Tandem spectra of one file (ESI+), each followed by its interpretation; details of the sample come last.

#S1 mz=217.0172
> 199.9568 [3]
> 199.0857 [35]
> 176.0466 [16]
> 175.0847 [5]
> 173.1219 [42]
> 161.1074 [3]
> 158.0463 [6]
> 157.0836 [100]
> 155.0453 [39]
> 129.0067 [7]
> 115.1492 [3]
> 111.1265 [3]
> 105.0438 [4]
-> No annotation. Retention 40.9 min.

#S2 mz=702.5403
> 390.2769 [3]
> 364.2611 [16] [C18H39NO4P+]
> 339.2893 [100] [C21H39O3+]
> 313.2736 [18] [C19H37O3+]
> 266.2841 [6] [C18H36N+]
> 265.2527 [3]
> 135.1168 [2]
> 121.1012 [2]
> 109.1010 [2]
> 95.0853 [3]
-> Ion C39H77NO7P+, likely [M+H]+ of C39H76NO7P; structure open. Class: Glycerophospholipids. (p = 0.98). Retention 57.6 min.

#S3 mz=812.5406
> 627.5343 [25] [C41H71O4+]
> 354.3003 [9] [C21H40NO3+]
> 341.3047 [100] [C21H41O3+]
> 207.9982 [21]
> 203.1795 [20] [C15H23+]
> 185.0771 [12]
> 184.0733 [79] [C5H15NO4P+]
> 155.0106 [10] [C3H8O5P+]
> 147.1167 [9] [C11H15+]
> 146.9818 [12]
> 133.1013 [20] [C10H13+]
> 131.0856 [9] [C10H11+]
> 123.1166 [10] [C9H15+]
> 121.1012 [9] [C9H13+]
> 119.0855 [25] [C9H11+]
> 109.1010 [18] [C8H13+]
> 107.0853 [9] [C8H11+]
> 105.0698 [17] [C8H9+]
> 97.1009 [12] [C7H13+]
> 95.0853 [33] [C7H11+]
> 93.0696 [13] [C7H9+]
> 91.0539 [21] [C7H7+]
-> Ion C44H79NO10P+, likely [M+H]+ of C44H78NO10P; structure open. Class: Glycerophospholipids. (p = 0.99). Retention 52.0 min.

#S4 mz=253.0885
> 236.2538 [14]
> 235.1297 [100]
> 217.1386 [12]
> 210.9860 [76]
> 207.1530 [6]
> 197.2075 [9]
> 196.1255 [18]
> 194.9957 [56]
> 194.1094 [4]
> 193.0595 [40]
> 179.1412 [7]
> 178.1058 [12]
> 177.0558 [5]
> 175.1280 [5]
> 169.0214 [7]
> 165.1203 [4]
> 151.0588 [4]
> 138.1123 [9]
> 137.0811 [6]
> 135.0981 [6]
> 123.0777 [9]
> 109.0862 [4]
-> No confident match or formula. Retention 40.6 min.

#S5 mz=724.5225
> 681.4829 [67] [C37H71NaO7P+ loss of C2H5N]
> 601.5178 [7] [C37H70NaO4+]
> 583.5061 [27] [C37H68NaO3+]
> 561.5241 [30]
> 441.2380 [42] [C21H39NaO6P+]
> 417.2377 [13] [C19H39NaO6P+]
> 386.2432 [7] [C18H38NNaO4P+]
> 279.2683 [60] [C19H35O+]
> 265.2528 [8] [C18H33O+]
> 184.0734 [14]
> 176.9925 [8] [C3H7NaO5P+]
> 164.0084 [100] [C2H8NNaO4P+]
> 145.9979 [15] [C2H6NNaO3P+]
> 135.1169 [16] [C10H15+]
> 121.1012 [16] [C9H13+]
> 120.9662 [82]
> 109.1011 [12] [C8H13+]
> 107.0854 [7] [C8H11+]
> 97.1010 [9] [C7H13+]
> 97.0646 [11] [C6H9O+]
> 95.0854 [16] [C7H11+]
> 93.0697 [7] [C7H9+]
-> Ion formula C39H76NNaO7P+; adduct and structure open. Class: Glycerophospholipids. (p = 0.95). Retention 57.8 min.

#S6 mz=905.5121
> 663.4963 [3]
> 645.4855 [21]
> 623.5037 [17]
> 283.0190 [100] [C6H13NaO9P+]
> 265.0087 [5] [C6H11NaO8P+]
> 203.0521 [3]
-> Lipid PI 38:6 (C47H79O13P, [M+Na]+); chains and positions are not fixed. (p = 0.98). Retention 43.3 min.

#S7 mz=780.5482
> 780.5513 [42] [C42H80NNaO8P+ (precursor)]
> 722.4879 [2]
> 721.4778 [65] [C39H71NaO8P+ loss of C3H9N]
> 598.4932 [3]
> 597.4854 [100]
> 575.5040 [35] [C37H67O4+]
> 467.2541 [2]
> 439.2222 [2]
> 184.0734 [18]
> 146.9819 [65] [C2H5NaO4P+]
-> Ion C42H80NNaO8P+, likely [M+Na]+ of C42H80NO8P; structure open. Class: Glycerophospholipids. (p = 0.96). Retention 52.6 min.

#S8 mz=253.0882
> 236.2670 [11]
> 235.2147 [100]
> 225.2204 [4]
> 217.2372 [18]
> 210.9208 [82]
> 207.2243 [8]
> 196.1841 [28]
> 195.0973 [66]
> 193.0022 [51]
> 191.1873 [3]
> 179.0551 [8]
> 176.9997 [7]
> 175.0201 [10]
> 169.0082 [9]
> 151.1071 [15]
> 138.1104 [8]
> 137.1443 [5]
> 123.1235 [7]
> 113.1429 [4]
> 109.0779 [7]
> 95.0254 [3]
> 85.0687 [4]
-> Unassigned. Retention 41.7 min.

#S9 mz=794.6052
> 735.4939 [7]
> 653.5422 [2]
> 611.5007 [14]
> 589.5188 [6] [C38H69O4+]
> 186.0777 [6]
> 185.0769 [20]
> 184.0732 [100] [C5H15NO4P+]
> 146.9819 [10]
-> Ion C46H85NO7P+, likely [M+H]+ of C46H84NO7P; structure open. Class: Glycerophospholipids. (p = 0.91). Retention 54.6 min.

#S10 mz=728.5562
> 390.2768 [16] [C20H41NO4P+]
> 339.2894 [100] [C21H39O3+]
> 310.3101 [3]
> 292.2997 [28] [C20H38N+]
> 265.2526 [5] [C18H33O+]
> 247.2419 [4]
> 163.1481 [3]
> 149.1326 [6] [C11H17+]
> 135.1168 [10] [C10H15+]
> 123.1167 [4] [C9H15+]
> 121.1011 [10] [C9H13+]
> 111.1168 [4] [C8H15+]
> 109.1010 [9] [C8H13+]
> 107.0854 [4]
> 97.1009 [9] [C7H13+]
> 95.0853 [14] [C7H11+]
> 93.0695 [4]
-> Ion C41H79NO7P+, likely [M+H]+ of C41H78NO7P; structure open. Class: Glycerophospholipids. (p = 0.91). Retention 57.9 min.

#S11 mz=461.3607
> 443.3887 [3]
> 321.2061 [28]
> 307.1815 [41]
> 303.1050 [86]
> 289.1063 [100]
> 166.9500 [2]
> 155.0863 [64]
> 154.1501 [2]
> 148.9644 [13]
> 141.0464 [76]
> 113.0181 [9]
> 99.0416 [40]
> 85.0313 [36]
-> No annotation. Retention 49.3 min.

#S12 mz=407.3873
> 407.3922 [21] [C27H51O2+ (precursor)]
> 389.3790 [17] [C27H49O+ loss of H2O]
> 179.1795 [16] [C13H23+]
> 179.1429 [27] [C12H19O+]
> 169.1221 [14] [C10H17O2+]
> 165.1637 [27] [C12H21+]
> 165.1274 [19] [C11H17O+]
> 155.1065 [35] [C9H15O2+]
> 151.1482 [55] [C11H19+]
> 151.1118 [30] [C10H15O+]
> 141.0911 [19] [C8H13O2+]
> 137.1325 [65] [C10H17+]
> 137.0961 [34] [C9H13O+]
> 127.0753 [28] [C7H11O2+]
> 123.1167 [83] [C9H15+]
> 123.0805 [32] [C8H11O+]
> 113.0596 [100] [C6H9O2+]
> 111.1166 [28] [C8H15+]
> 109.1010 [81] [C8H13+]
> 109.0648 [14] [C7H9O+]
> 97.1010 [27] [C7H13+]
> 95.0852 [54] [C7H11+]
-> Ion formula C27H51O2+; adduct and structure open. (p = 0.94). Retention 47.5 min.

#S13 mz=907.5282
> 665.7170 [4]
> 648.5257 [3]
> 647.6003 [100] [C42H79O4+]
> 625.5745 [11] [C39H77O5+]
> 282.9924 [25]
-> Lipid PI 38:5 (C47H81O13P, [M+Na]+); chains and positions are not fixed. Another ion of the same compound would help confirm this. (p = 0.90). Retention 45.5 min.

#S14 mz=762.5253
> 577.5186 [12] [C37H69O4+]
> 186.0779 [6]
> 185.0770 [15]
> 184.0732 [100] [C5H15NO4P+]
> 124.9996 [3]
-> Ion C40H77NO10P+, likely [M+H]+ of C40H76NO10P; structure open. Class: Glycerophospholipids. (p = 1.00). Retention 51.0 min.

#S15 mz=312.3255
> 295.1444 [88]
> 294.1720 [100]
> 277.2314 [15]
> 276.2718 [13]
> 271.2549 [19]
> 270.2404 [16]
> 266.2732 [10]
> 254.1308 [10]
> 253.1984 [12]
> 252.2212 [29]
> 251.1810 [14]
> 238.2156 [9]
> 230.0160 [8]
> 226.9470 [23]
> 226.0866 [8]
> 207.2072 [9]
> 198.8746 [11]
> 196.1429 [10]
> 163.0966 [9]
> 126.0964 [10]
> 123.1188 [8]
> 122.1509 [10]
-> Unknown. Retention 43.1 min.

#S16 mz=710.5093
> 361.2737 [100] [C23H37O3+]
> 350.2453 [41] [C17H37NO4P+]
> 269.2264 [10] [C20H29+]
> 252.2685 [26] [C17H34N+]
> 203.1794 [22] [C15H23+]
> 171.1169 [7] [C13H15+]
> 157.1013 [6] [C12H13+]
> 147.1170 [7] [C11H15+]
> 146.9819 [8]
> 145.1014 [5] [C11H13+]
> 133.1012 [12] [C10H13+]
> 131.0855 [7] [C10H11+]
> 129.0546 [14] [C6H9O3+]
> 121.1012 [11] [C9H13+]
> 119.0855 [16] [C9H11+]
> 117.0698 [6] [C9H9+]
> 109.1010 [6] [C8H13+]
> 107.0853 [8] [C8H11+]
> 105.0698 [10] [C8H9+]
> 95.0853 [11] [C7H11+]
> 93.0696 [9] [C7H9+]
> 91.0539 [10] [C7H7+]
-> Ion formula C40H73NO7P+; adduct and structure open. Class: Glycerophospholipids. (p = 1.00). Retention 53.8 min.

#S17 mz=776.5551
> 392.2922 [25] [C20H43NO4P+]
> 385.2737 [100] [C25H37O3+]
> 294.3155 [19] [C20H40N+]
> 186.0778 [6]
> 185.0771 [12]
> 184.0733 [54] [C5H15NO4P+]
> 161.1323 [3]
> 159.1168 [3]
> 147.1169 [4]
> 145.1013 [6] [C11H13+]
> 143.0858 [3]
> 133.1012 [7] [C10H13+]
> 131.0855 [7] [C10H11+]
> 121.1012 [4] [C9H13+]
> 119.0855 [8] [C9H11+]
> 117.0698 [5] [C9H9+]
> 109.1010 [2]
> 107.0853 [6] [C8H11+]
> 105.0697 [6] [C8H9+]
> 95.0853 [6] [C7H11+]
> 93.0696 [8] [C7H9+]
> 91.0539 [8] [C7H7+]
-> Ion formula C45H79NO7P+; adduct and structure open. Class: Glycerophospholipids. (p = 1.00). Retention 58.1 min.

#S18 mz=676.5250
> 364.2612 [13] [C18H39NO4P+]
> 313.2737 [100] [C19H37O3+]
> 285.2427 [2]
> 284.2948 [2]
> 266.2843 [28] [C18H36N+]
> 257.2476 [12] [C16H33O2+]
> 239.2370 [4] [C16H31O+]
> 123.1169 [4]
> 109.1011 [7] [C8H13+]
> 97.1010 [3]
> 95.0853 [11] [C7H11+]
-> Ion C37H75NO7P+, likely [M+H]+ of C37H74NO7P; structure open. Class: Glycerophospholipids. (p = 0.98). Retention 57.4 min.

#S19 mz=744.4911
> 744.4908 [23] [C41H72NNaO7P+ (precursor)]
> 701.4517 [100] [C39H67NaO7P+ loss of C2H5N]
> 685.4693 [3]
> 684.4645 [2]
> 621.4850 [5]
> 603.4742 [48] [C39H64NaO3+]
> 581.4930 [11]
> 561.4761 [3]
> 560.4730 [2]
> 461.2065 [17] [C23H35NaO6P+]
> 417.2373 [3]
> 386.2430 [4] [C18H38NNaO4P+]
> 279.2683 [8] [C19H35O+]
> 185.0769 [3]
> 184.0733 [55]
> 164.0084 [40] [C2H8NNaO4P+]
> 146.9819 [6] [C2H5NaO4P+]
> 145.9979 [6] [C2H6NNaO3P+]
> 120.9662 [13]
-> Ion formula C41H72NNaO7P+; adduct and structure open. Class: Glycerophospholipids. (p = 0.96). Retention 53.4 min.

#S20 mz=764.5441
> 747.6142 [12]
> 746.6432 [100]
> 728.7453 [11]
> 706.9291 [17]
> 705.4652 [51]
> 704.5076 [20]
> 667.5969 [32]
> 666.6284 [30]
> 623.5125 [80]
> 595.5062 [11] [C33H72O6P+]
> 579.5369 [39] [C37H71O4+]
> 578.6409 [20]
> 571.2034 [11]
> 570.3022 [14]
> 510.3363 [11]
> 437.3658 [21]
> 435.2920 [17]
> 409.2128 [14] [C22H34O5P+]
> 401.3909 [26]
> 339.3074 [13]
> 297.1279 [12] [C22H17O+]
> 183.9762 [24]
-> [M+H]+ of PS 34:0, C40H78NO10P (rule-based lipid annotation). Only the total of carbons and double bonds is known. Retention 42.0 min.

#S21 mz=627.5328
> 627.5342 [100] [C41H71O4+ (precursor)]
> 450.9790 [31]
> 348.8751 [7]
> 315.0114 [32]
> 239.2368 [11] [C16H31O+]
> 203.1795 [16] [C15H23+]
> 161.1326 [9] [C12H17+]
> 147.1169 [12] [C11H15+]
> 145.1012 [10] [C11H13+]
> 135.1166 [8] [C10H15+]
> 133.1012 [17] [C10H13+]
> 131.0855 [9] [C10H11+]
> 123.1167 [11] [C9H15+]
> 121.1012 [14] [C9H13+]
> 119.0854 [24] [C9H11+]
> 109.1010 [26] [C8H13+]
> 107.0854 [12] [C8H11+]
> 105.0696 [19] [C8H9+]
> 97.1009 [9] [C7H13+]
> 95.0853 [34] [C7H11+]
> 93.0697 [14] [C7H9+]
> 91.0539 [21] [C7H7+]
-> Ion C41H71O4+, likely [M+H-H2O]+ of C41H72O5; structure open. Class: Glycerolipids. (p = 0.94). Retention 48.8 min.

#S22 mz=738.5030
> 640.4434 [9]
> 597.4871 [100] [C39H65O4+]
> 367.2842 [6] [C22H39O4+]
> 359.2579 [4]
> 328.2633 [8] [C22H34NO+]
> 313.2735 [79] [C19H37O3+]
> 239.2369 [9] [C16H31O+]
> 201.1639 [8] [C15H21+]
> 184.0732 [36] [C5H15NO4P+]
> 159.1171 [4] [C12H15+]
> 145.1011 [6] [C11H13+]
> 133.1012 [5] [C10H13+]
> 131.0855 [10] [C10H11+]
> 121.1010 [4] [C9H13+]
> 119.0854 [8] [C9H11+]
> 117.0698 [6] [C9H9+]
> 109.1011 [8] [C8H13+]
> 107.0853 [4] [C8H11+]
> 105.0696 [5] [C8H9+]
> 95.0853 [11] [C7H11+]
> 93.0695 [5] [C7H9+]
> 91.0539 [7] [C7H7+]
-> Ion formula C41H73NO8P+; adduct and structure open. Class: Glycerophospholipids. (p = 1.00). Retention 51.2 min.

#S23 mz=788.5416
> 729.4797 [5]
> 728.4698 [3]
> 690.4602 [16] [C40H67O7P+•]
> 647.5024 [4]
> 603.5345 [68] [C39H71O4+]
> 341.3042 [2]
> 185.0772 [3]
> 184.0733 [100] [C5H15NO4P+]
> 146.9818 [2]
-> Ion C42H79NO10P+, likely [M+H]+ of C42H78NO10P; structure open. Class: Glycerophospholipids. (p = 0.98). Retention 52.2 min.

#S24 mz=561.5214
> 561.5257 [13] [C37H69O3+ (precursor)]
> 543.5134 [7] [C37H67O2+ loss of H2O]
> 279.2681 [100] [C19H35O+]
> 265.2531 [3]
> 247.2418 [5] [C18H31+]
> 163.1481 [4] [C12H19+]
> 153.1274 [3]
> 149.1326 [13] [C11H17+]
> 137.1325 [5] [C10H17+]
> 135.1168 [29] [C10H15+]
> 125.0961 [3]
> 123.1167 [15] [C9H15+]
> 121.1011 [38] [C9H13+]
> 111.1167 [9] [C8H15+]
> 111.0802 [4]
> 109.1010 [31] [C8H13+]
> 107.0853 [21] [C8H11+]
> 97.1009 [22] [C7H13+]
> 97.0645 [26] [C6H9O+]
> 95.0853 [47] [C7H11+]
> 93.0696 [25] [C7H9+]
> 91.0541 [3]
-> Best ion formula, uncertain: C37H69O3+. (p = 0.87). Retention 57.8 min.

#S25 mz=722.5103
> 364.2610 [16] [C18H39NO4P+]
> 359.2582 [42] [C23H35O3+]
> 266.2842 [9] [C18H36N+]
> 201.1637 [4] [C15H21+]
> 186.0777 [6]
> 185.0770 [20]
> 184.0733 [100] [C5H15NO4P+]
> 159.1169 [4]
> 147.1168 [2]
> 146.9819 [6]
> 145.1013 [4]
> 133.1014 [4]
> 131.0856 [6] [C10H11+]
> 129.0546 [5] [C6H9O3+]
> 121.1011 [4]
> 119.0854 [5] [C9H11+]
> 117.0698 [4]
> 107.0854 [3]
> 105.0697 [4]
> 95.0852 [4]
> 93.0696 [4] [C7H9+]
> 91.0540 [5] [C7H7+]
-> Ion formula C41H73NO7P+; adduct and structure open. Class: Glycerophospholipids. (p = 1.00). Retention 53.2 min.

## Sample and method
Sample origin: Homo sapiens
Mass spectrometer: LTQ Orbitrap Velos
Study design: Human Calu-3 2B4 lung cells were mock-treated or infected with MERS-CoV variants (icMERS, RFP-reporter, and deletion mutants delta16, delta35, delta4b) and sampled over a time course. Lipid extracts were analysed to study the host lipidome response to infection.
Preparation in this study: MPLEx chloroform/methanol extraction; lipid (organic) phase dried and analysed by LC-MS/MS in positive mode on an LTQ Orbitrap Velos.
Method: lipidomics, positive mode
Treatment: MERS-CoV expressing RFP infection
Time: 0 hours
Material: Calu-3 2B4 cells
Title: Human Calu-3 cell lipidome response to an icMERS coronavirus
